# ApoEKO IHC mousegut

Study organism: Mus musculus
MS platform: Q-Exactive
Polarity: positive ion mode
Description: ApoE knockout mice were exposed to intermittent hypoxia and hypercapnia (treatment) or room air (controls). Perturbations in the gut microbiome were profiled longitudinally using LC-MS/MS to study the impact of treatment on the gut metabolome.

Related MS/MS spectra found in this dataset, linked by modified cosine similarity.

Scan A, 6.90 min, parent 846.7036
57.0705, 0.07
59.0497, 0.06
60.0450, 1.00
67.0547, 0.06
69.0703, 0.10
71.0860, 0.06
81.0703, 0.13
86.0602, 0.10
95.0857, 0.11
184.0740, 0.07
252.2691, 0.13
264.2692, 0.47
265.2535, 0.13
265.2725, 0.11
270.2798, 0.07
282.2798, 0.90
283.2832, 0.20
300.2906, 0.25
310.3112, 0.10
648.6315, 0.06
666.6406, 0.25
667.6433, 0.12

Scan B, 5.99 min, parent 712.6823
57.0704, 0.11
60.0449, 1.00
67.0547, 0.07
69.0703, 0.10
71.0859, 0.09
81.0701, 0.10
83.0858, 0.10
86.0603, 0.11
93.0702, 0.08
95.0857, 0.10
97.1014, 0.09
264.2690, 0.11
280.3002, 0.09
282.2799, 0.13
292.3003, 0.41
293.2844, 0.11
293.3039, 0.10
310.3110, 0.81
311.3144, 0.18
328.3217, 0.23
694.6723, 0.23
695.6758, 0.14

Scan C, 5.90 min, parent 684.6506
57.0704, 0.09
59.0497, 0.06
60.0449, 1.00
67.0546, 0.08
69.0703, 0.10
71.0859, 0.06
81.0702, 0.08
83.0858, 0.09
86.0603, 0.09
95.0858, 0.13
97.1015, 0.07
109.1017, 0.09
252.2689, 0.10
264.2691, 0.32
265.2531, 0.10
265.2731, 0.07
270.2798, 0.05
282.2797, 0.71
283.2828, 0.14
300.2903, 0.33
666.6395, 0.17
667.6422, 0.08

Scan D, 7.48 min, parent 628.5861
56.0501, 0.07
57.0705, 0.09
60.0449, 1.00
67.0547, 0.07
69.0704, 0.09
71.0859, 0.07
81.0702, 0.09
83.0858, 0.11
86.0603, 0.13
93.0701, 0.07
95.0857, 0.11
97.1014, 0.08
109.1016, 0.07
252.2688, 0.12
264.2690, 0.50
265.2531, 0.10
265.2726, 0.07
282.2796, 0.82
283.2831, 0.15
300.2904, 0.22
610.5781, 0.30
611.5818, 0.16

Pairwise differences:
C vs D: delta m/z 56.0645, +C4H8
A vs C: delta m/z 162.0529, +C6H10O5
B vs C: delta m/z 28.0317, +C2H4

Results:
C: Likely formula C42H85NO5 ([M+H]+, ion C42H86NO5+). Class: Sphingolipids.
D: The ion is C38H78NO5+. Class: Sphingolipids.
A: Likely formula C48H95NO10 ([M+H]+, ion C48H96NO10+).
B: Likely formula C44H89NO5 ([M+H]+, ion C44H90NO5+). Class: Sphingolipids.
